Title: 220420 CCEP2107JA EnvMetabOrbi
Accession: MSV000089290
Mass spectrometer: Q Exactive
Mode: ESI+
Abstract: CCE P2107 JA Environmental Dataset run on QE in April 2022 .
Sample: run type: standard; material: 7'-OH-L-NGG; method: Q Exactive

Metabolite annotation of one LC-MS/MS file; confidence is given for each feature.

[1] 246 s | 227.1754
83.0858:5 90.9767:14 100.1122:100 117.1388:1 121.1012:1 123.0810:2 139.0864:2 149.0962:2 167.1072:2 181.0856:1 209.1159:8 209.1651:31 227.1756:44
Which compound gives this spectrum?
Composition C12H23N2O2+; not identified further. (p = 1.00).
Assigned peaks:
- 83.0858 = C6H11+
- 100.1122 = C6H14N+
- 209.1651 = C12H21N2O+ (loss of H2O)
- 227.1756 = C12H23N2O2+ precursor

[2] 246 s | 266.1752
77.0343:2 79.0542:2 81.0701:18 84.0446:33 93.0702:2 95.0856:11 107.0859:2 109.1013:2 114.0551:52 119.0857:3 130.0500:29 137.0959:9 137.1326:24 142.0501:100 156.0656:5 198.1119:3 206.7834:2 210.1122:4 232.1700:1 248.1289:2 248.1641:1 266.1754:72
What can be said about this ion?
Composition C15H24NO3+; not identified further. (p = 1.00).
Assigned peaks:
- 81.0701 = C6H9+
- 84.0446 = C4H6NO+
- 95.0856 = C7H11+
- 114.0551 = C5H8NO2+
- 137.0959 = C9H13O+
- 137.1326 = C10H17+
- 142.0501 = C6H8NO3+
- 156.0656 = C7H10NO3+
- 210.1122 = C11H16NO3+ (loss of C4H8)
- 266.1754 = C15H24NO3+ precursor

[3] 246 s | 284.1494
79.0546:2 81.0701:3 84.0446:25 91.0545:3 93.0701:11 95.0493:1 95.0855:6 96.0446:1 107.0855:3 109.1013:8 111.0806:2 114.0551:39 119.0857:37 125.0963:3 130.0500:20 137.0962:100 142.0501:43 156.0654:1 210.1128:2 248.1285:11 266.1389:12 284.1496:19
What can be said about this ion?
Composition C14H22NO5+; not identified further. Class: Carboxylic acids and derivatives. (p = 1.00).
Assigned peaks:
- 84.0446 = C4H6NO+
- 93.0701 = C7H9+
- 95.0855 = C7H11+
- 109.1013 = C8H13+
- 114.0551 = C5H8NO2+
- 119.0857 = C9H11+
- 137.0962 = C9H13O+
- 142.0501 = C6H8NO3+
- 248.1285 = C14H18NO3+ (loss of 2 H2O)
- 266.1389 = C14H20NO4+ (loss of H2O)
- 284.1496 = C14H22NO5+ precursor

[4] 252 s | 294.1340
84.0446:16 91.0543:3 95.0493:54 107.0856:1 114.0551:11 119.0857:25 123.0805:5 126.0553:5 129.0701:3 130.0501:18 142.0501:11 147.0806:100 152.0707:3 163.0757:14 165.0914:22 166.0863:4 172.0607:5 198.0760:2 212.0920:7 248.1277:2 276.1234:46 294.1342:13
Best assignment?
C15H20NO5+; most likely C15H19NO5 as [M+H]+. No structure assigned. Class: Carboxylic acids and derivatives. (p = 0.75).
Assigned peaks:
- 84.0446 = C4H6NO+
- 95.0493 = C6H7O+
- 114.0551 = C5H8NO2+
- 119.0857 = C9H11+
- 123.0805 = C8H11O+
- 126.0553 = C6H8NO2+
- 142.0501 = C6H8NO3+
- 147.0806 = C10H11O+
- 163.0757 = C10H11O2+
- 165.0914 = C10H13O2+
- 166.0863 = C9H12NO2+
- 172.0607 = C7H10NO4+
- 212.0920 = C10H14NO4+ (loss of C5H6O)
- 276.1234 = C15H18NO4+ (loss of H2O)
- 294.1342 = C15H20NO5+ precursor

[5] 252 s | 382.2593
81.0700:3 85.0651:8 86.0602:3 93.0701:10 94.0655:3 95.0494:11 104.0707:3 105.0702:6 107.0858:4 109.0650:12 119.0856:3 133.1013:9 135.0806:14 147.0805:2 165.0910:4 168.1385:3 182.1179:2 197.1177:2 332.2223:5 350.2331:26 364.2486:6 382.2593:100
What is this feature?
C21H36NO5+; most likely C21H35NO5 as [M+H]+. No structure assigned. (p = 0.87).
Assigned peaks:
- 81.0700 = C6H9+
- 85.0651 = C5H9O+
- 86.0602 = C4H8NO+
- 93.0701 = C7H9+
- 94.0655 = C6H8N+
- 95.0494 = C6H7O+
- 104.0707 = C4H10NO2+
- 105.0702 = C8H9+
- 107.0858 = C8H11+
- 109.0650 = C7H9O+
- 119.0856 = C9H11+
- 133.1013 = C10H13+
- 135.0806 = C9H11O+
- 147.0805 = C10H11O+
- 165.0910 = C10H13O2+
- 168.1385 = C10H18NO+
- 182.1179 = C10H16NO2+
- 197.1177 = C11H17O3+
- 332.2223 = C20H30NO3+ (loss of CH6O2)
- 350.2331 = C20H32NO4+ (loss of CH4O)
- 364.2486 = C21H34NO4+ (loss of H2O)
- 382.2593 = C21H36NO5+ precursor

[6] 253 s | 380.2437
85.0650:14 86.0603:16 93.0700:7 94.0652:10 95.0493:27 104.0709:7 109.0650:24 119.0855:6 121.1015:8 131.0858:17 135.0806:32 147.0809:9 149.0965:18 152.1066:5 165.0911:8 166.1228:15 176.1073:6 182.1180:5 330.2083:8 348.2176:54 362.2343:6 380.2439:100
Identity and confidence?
Composition C21H34NO5+; not identified further. (p = 1.00).
Assigned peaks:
- 85.0650 = C5H9O+
- 86.0603 = C4H8NO+
- 93.0700 = C7H9+
- 94.0652 = C6H8N+
- 95.0493 = C6H7O+
- 104.0709 = C4H10NO2+
- 109.0650 = C7H9O+
- 119.0855 = C9H11+
- 121.1015 = C9H13+
- 131.0858 = C10H11+
- 135.0806 = C9H11O+
- 147.0809 = C10H11O+
- 149.0965 = C10H13O+
- 152.1066 = C9H14NO+
- 165.0911 = C10H13O2+
- 166.1228 = C10H16NO+
- 176.1073 = C11H14NO+
- 182.1180 = C10H16NO2+
- 348.2176 = C20H30NO4+ (loss of CH4O)
- 380.2439 = C21H34NO5+ precursor

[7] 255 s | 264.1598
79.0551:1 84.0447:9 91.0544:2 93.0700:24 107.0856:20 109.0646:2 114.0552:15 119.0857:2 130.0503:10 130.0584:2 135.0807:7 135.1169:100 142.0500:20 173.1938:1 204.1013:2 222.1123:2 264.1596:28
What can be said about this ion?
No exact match. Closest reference: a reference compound, CC1=C(CN2CCCC2C(=O)O)C(C)(C)CC=C1 ([M+H]+ 250.1802), shifted by +13.9793 (+O -H2). 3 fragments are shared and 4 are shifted. Ion C15H22NO3+, neutral C15H21NO3. Likely change: CH2 oxidized to a carbonyl. The link is tentative.
Assigned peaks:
- 84.0447 = C4H6NO+
- 93.0700 = C7H9+
- 107.0856 = C8H11+
- 114.0552 = C5H8NO2+
- 119.0857 = C9H11+
- 135.1169 = C10H15+
- 142.0500 = C6H8NO3+
- 264.1596 = C15H22NO3+ precursor

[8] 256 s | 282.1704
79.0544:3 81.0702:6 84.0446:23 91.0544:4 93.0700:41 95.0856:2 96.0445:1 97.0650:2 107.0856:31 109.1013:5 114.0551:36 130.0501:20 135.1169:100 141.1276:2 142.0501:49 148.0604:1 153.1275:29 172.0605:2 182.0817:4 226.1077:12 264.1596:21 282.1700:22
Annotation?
Composition C15H24NO4+; not identified further. (p = 1.00).
Assigned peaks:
- 81.0702 = C6H9+
- 84.0446 = C4H6NO+
- 93.0700 = C7H9+
- 107.0856 = C8H11+
- 109.1013 = C8H13+
- 114.0551 = C5H8NO2+
- 135.1169 = C10H15+
- 142.0501 = C6H8NO3+
- 153.1275 = C10H17O+
- 226.1077 = C11H16NO4+ (loss of C4H8)
- 264.1596 = C15H22NO3+ (loss of H2O)
- 282.1700 = C15H24NO4+ precursor

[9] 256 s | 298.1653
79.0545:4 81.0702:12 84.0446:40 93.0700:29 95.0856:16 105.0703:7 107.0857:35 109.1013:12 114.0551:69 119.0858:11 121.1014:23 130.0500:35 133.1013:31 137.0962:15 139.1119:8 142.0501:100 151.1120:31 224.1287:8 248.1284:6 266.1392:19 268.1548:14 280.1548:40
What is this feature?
Composition C15H24NO5+; not identified further. (p = 1.00).
Assigned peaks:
- 79.0545 = C6H7+
- 81.0702 = C6H9+
- 84.0446 = C4H6NO+
- 93.0700 = C7H9+
- 95.0856 = C7H11+
- 105.0703 = C8H9+
- 107.0857 = C8H11+
- 109.1013 = C8H13+
- 114.0551 = C5H8NO2+
- 119.0858 = C9H11+
- 121.1014 = C9H13+
- 133.1013 = C10H13+
- 137.0962 = C9H13O+
- 139.1119 = C9H15O+
- 142.0501 = C6H8NO3+
- 151.1120 = C10H15O+
- 224.1287 = C12H18NO3+ (loss of C3H6O2)
- 248.1284 = C14H18NO3+ (loss of CH6O2)
- 266.1392 = C14H20NO4+ (loss of CH4O)
- 268.1548 = C14H22NO4+ (loss of CH2O)
- 280.1548 = C15H22NO4+ (loss of H2O)

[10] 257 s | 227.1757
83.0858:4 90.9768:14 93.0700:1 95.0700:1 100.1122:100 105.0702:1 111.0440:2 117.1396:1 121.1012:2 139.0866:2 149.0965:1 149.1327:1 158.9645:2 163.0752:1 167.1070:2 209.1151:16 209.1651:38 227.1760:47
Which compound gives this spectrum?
Composition C12H23N2O2+; not identified further. (p = 1.00).
Assigned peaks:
- 100.1122 = C6H14N+
- 209.1651 = C12H21N2O+ (loss of H2O)
- 227.1760 = C12H23N2O2+ precursor

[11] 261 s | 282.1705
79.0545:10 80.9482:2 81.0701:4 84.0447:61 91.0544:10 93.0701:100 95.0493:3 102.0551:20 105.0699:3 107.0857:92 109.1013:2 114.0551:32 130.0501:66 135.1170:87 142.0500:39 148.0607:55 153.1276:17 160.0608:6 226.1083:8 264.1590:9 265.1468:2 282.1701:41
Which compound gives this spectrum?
Composition C15H24NO4+; not identified further. (p = 1.00).
Assigned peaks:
- 79.0545 = C6H7+
- 84.0447 = C4H6NO+
- 91.0544 = C7H7+
- 93.0701 = C7H9+
- 102.0551 = C4H8NO2+
- 107.0857 = C8H11+
- 114.0551 = C5H8NO2+
- 135.1170 = C10H15+
- 142.0500 = C6H8NO3+
- 148.0607 = C5H10NO4+
- 153.1276 = C10H17O+
- 160.0608 = C6H10NO4+
- 226.1083 = C11H16NO4+ (loss of C4H8)
- 264.1590 = C15H22NO3+ (loss of H2O)
- 282.1701 = C15H24NO4+ precursor

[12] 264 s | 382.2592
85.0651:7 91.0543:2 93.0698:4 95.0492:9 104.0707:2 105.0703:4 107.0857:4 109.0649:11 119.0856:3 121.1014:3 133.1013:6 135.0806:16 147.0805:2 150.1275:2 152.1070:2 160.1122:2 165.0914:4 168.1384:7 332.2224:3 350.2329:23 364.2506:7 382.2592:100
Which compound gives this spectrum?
Composition C21H36NO5+; not identified further. (p = 1.00).
Assigned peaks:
- 85.0651 = C5H9O+
- 91.0543 = C7H7+
- 93.0698 = C7H9+
- 95.0492 = C6H7O+
- 104.0707 = C4H10NO2+
- 105.0703 = C8H9+
- 107.0857 = C8H11+
- 109.0649 = C7H9O+
- 119.0856 = C9H11+
- 121.1014 = C9H13+
- 133.1013 = C10H13+
- 135.0806 = C9H11O+
- 147.0805 = C10H11O+
- 150.1275 = C10H16N+
- 152.1070 = C9H14NO+
- 160.1122 = C11H14N+
- 165.0914 = C10H13O2+
- 168.1384 = C10H18NO+
- 332.2224 = C20H30NO3+ (loss of CH6O2)
- 350.2329 = C20H32NO4+ (loss of CH4O)
- 382.2592 = C21H36NO5+ precursor

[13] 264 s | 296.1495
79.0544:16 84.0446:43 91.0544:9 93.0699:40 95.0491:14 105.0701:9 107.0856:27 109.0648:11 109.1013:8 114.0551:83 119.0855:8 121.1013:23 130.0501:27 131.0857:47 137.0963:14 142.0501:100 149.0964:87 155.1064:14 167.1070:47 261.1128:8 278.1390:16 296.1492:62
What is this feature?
Composition C15H22NO5+; not identified further. (p = 1.00).
Assigned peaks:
- 79.0544 = C6H7+
- 84.0446 = C4H6NO+
- 91.0544 = C7H7+
- 93.0699 = C7H9+
- 95.0491 = C6H7O+
- 105.0701 = C8H9+
- 107.0856 = C8H11+
- 109.0648 = C7H9O+
- 109.1013 = C8H13+
- 114.0551 = C5H8NO2+
- 119.0855 = C9H11+
- 121.1013 = C9H13+
- 131.0857 = C10H11+
- 137.0963 = C9H13O+
- 142.0501 = C6H8NO3+
- 149.0964 = C10H13O+
- 155.1064 = C9H15O2+
- 167.1070 = C10H15O2+
- 261.1128 = C15H17O4+ (loss of H2O + NH3)
- 278.1390 = C15H20NO4+ (loss of H2O)
- 296.1492 = C15H22NO5+ precursor

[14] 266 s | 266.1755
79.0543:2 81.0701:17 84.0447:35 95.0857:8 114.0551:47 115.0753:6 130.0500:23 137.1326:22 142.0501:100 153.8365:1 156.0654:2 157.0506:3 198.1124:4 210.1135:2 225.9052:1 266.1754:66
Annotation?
Composition C15H24NO3+; not identified further. (p = 1.00).
Assigned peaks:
- 81.0701 = C6H9+
- 84.0447 = C4H6NO+
- 95.0857 = C7H11+
- 114.0551 = C5H8NO2+
- 115.0753 = C6H11O2+
- 137.1326 = C10H17+
- 142.0501 = C6H8NO3+
- 266.1754 = C15H24NO3+ precursor

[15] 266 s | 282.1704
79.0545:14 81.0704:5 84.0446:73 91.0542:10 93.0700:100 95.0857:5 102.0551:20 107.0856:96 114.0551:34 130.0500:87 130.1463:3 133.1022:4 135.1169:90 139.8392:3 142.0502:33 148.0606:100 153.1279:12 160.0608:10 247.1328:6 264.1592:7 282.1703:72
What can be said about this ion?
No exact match. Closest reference: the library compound, CC1=C(CNC(CCC(N)=O)C(=O)O)C(C)(C)CC=C1 ([M+H]+ 281.1860), shifted by +0.9840 (+O -HN). 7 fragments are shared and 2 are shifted. So [M+H]+ of C15H23NO4. The formula is firmer than the structure.
Assigned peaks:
- 84.0446 = C4H6NO+
- 91.0542 = C7H7+
- 93.0700 = C7H9+
- 102.0551 = C4H8NO2+
- 107.0856 = C8H11+
- 114.0551 = C5H8NO2+
- 135.1169 = C10H15+
- 142.0502 = C6H8NO3+
- 148.0606 = C5H10NO4+
- 160.0608 = C6H10NO4+
- 282.1703 = C15H24NO4+ precursor

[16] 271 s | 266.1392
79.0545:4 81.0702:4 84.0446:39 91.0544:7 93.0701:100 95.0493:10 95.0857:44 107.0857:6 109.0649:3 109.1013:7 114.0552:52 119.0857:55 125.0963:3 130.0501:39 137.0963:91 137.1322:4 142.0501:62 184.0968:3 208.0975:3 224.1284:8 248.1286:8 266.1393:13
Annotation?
Composition C14H20NO4+; not identified further. Class: Carboxylic acids and derivatives. (p = 1.00).
Assigned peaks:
- 79.0545 = C6H7+
- 84.0446 = C4H6NO+
- 91.0544 = C7H7+
- 93.0701 = C7H9+
- 95.0493 = C6H7O+
- 95.0857 = C7H11+
- 107.0857 = C8H11+
- 109.1013 = C8H13+
- 114.0552 = C5H8NO2+
- 119.0857 = C9H11+
- 137.0963 = C9H13O+
- 142.0501 = C6H8NO3+
- 224.1284 = C12H18NO3+ (loss of C2H2O)
- 248.1286 = C14H18NO3+ (loss of H2O)
- 266.1393 = C14H20NO4+ precursor

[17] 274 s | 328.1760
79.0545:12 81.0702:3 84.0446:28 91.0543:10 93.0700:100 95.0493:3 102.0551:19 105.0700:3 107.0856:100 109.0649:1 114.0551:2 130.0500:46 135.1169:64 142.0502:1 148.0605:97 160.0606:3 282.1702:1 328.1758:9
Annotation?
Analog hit: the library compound | CC(=CCNC(CCC(=O)O)C(=O)O)CCC=C(C)C(=O)O | [M+H]+ | delta +14.0157 | +CH2. (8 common, 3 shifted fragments) So [M+H]+ of C16H25NO6. Suggests one more CH2 (methylated form or homolog). The formula is firmer than the structure.
Assigned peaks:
- 79.0545 = C6H7+
- 81.0702 = C6H9+
- 84.0446 = C4H6NO+
- 91.0543 = C7H7+
- 93.0700 = C7H9+
- 95.0493 = C6H7O+
- 102.0551 = C4H8NO2+
- 105.0700 = C8H9+
- 107.0856 = C8H11+
- 109.0649 = C7H9O+
- 135.1169 = C10H15+
- 148.0605 = C5H10NO4+
- 328.1758 = C16H26NO6+ precursor

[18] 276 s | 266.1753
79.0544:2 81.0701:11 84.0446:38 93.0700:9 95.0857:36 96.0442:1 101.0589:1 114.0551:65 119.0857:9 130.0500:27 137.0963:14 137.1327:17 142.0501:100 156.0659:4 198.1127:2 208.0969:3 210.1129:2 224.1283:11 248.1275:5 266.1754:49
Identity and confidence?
Composition C15H24NO3+; not identified further. (p = 1.00).
Assigned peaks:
- 81.0701 = C6H9+
- 84.0446 = C4H6NO+
- 93.0700 = C7H9+
- 95.0857 = C7H11+
- 114.0551 = C5H8NO2+
- 119.0857 = C9H11+
- 137.0963 = C9H13O+
- 137.1327 = C10H17+
- 142.0501 = C6H8NO3+
- 156.0659 = C7H10NO3+
- 224.1283 = C12H18NO3+ (loss of C3H6)
- 266.1754 = C15H24NO3+ precursor

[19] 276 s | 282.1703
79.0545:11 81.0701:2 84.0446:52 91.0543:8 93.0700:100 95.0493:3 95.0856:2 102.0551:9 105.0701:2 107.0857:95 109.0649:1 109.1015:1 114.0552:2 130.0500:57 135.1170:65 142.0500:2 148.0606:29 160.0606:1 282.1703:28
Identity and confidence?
Composition C15H24NO4+; not identified further. (p = 1.00).
Assigned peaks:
- 79.0545 = C6H7+
- 84.0446 = C4H6NO+
- 91.0543 = C7H7+
- 93.0700 = C7H9+
- 102.0551 = C4H8NO2+
- 107.0857 = C8H11+
- 135.1170 = C10H15+
- 148.0606 = C5H10NO4+
- 282.1703 = C15H24NO4+ precursor

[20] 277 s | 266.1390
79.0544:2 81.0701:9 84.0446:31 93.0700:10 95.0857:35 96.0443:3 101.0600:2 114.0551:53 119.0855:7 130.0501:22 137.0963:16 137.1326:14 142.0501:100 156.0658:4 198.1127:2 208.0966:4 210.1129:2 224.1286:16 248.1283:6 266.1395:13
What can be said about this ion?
Composition C14H20NO4+; not identified further. Class: Carboxylic acids and derivatives. (p = 1.00).
Assigned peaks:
- 81.0701 = C6H9+
- 84.0446 = C4H6NO+
- 93.0700 = C7H9+
- 95.0857 = C7H11+
- 114.0551 = C5H8NO2+
- 119.0855 = C9H11+
- 137.0963 = C9H13O+
- 137.1326 = C10H17+
- 142.0501 = C6H8NO3+
- 208.0966 = C11H14NO3+ (loss of C3H6O)
- 224.1286 = C12H18NO3+ (loss of C2H2O)
- 248.1283 = C14H18NO3+ (loss of H2O)
- 266.1395 = C14H20NO4+ precursor

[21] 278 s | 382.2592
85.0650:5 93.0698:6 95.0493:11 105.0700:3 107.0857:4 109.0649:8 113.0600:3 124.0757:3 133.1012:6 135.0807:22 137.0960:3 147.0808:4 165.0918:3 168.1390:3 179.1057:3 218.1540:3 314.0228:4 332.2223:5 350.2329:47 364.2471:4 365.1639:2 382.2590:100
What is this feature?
C21H36NO5+; most likely C21H35NO5 as [M+H]+. No structure assigned. (p = 0.84).
Assigned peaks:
- 85.0650 = C5H9O+
- 93.0698 = C7H9+
- 95.0493 = C6H7O+
- 105.0700 = C8H9+
- 107.0857 = C8H11+
- 109.0649 = C7H9O+
- 113.0600 = C6H9O2+
- 124.0757 = C7H10NO+
- 133.1012 = C10H13+
- 135.0807 = C9H11O+
- 137.0960 = C9H13O+
- 147.0808 = C10H11O+
- 165.0918 = C10H13O2+
- 168.1390 = C10H18NO+
- 218.1540 = C14H20NO+
- 332.2223 = C20H30NO3+ (loss of CH6O2)
- 350.2329 = C20H32NO4+ (loss of CH4O)
- 382.2590 = C21H36NO5+ precursor

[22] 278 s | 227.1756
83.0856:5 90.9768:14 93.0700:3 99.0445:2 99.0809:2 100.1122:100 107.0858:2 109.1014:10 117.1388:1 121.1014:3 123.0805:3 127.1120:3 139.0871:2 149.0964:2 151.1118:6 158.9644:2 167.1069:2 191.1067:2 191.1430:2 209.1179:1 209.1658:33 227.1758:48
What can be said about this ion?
Composition C12H23N2O2+; not identified further. (p = 1.00).
Assigned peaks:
- 83.0856 = C6H11+
- 100.1122 = C6H14N+
- 109.1014 = C8H13+
- 151.1118 = C10H15O+ (loss of C2H8N2O)
- 209.1658 = C12H21N2O+ (loss of H2O)
- 227.1758 = C12H23N2O2+ precursor

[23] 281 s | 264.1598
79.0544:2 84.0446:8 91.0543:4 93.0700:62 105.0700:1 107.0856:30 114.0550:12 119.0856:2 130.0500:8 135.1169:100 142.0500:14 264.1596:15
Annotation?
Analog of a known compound (CC1=C(CN2CCCC2C(=O)O)C(C)(C)CC=C1); mass difference +13.9793, +O -H2. (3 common, 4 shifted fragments) Ion C15H22NO3+, neutral C15H21NO3. The link is tentative.
Assigned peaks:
- 84.0446 = C4H6NO+
- 93.0700 = C7H9+
- 107.0856 = C8H11+
- 114.0550 = C5H8NO2+
- 119.0856 = C9H11+
- 135.1169 = C10H15+
- 142.0500 = C6H8NO3+
- 264.1596 = C15H22NO3+ precursor

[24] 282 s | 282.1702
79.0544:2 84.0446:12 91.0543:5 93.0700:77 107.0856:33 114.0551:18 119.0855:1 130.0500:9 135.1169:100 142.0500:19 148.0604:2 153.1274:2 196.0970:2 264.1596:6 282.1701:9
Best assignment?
Composition C15H24NO4+; not identified further. (p = 1.00).
Assigned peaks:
- 84.0446 = C4H6NO+
- 91.0543 = C7H7+
- 93.0700 = C7H9+
- 107.0856 = C8H11+
- 114.0551 = C5H8NO2+
- 135.1169 = C10H15+
- 142.0500 = C6H8NO3+
- 264.1596 = C15H22NO3+ (loss of H2O)
- 282.1701 = C15H24NO4+ precursor

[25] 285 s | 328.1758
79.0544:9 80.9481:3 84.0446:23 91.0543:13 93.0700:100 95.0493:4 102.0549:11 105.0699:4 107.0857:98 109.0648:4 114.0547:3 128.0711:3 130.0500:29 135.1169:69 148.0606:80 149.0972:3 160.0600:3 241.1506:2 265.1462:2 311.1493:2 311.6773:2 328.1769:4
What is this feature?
Composition C16H26NO6+; not identified further. Class: Carboxylic acids and derivatives. (p = 1.00).
Assigned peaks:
- 79.0544 = C6H7+
- 84.0446 = C4H6NO+
- 91.0543 = C7H7+
- 93.0700 = C7H9+
- 95.0493 = C6H7O+
- 102.0549 = C4H8NO2+
- 105.0699 = C8H9+
- 107.0857 = C8H11+
- 135.1169 = C10H15+
- 148.0606 = C5H10NO4+
- 328.1769 = C16H26NO6+ precursor
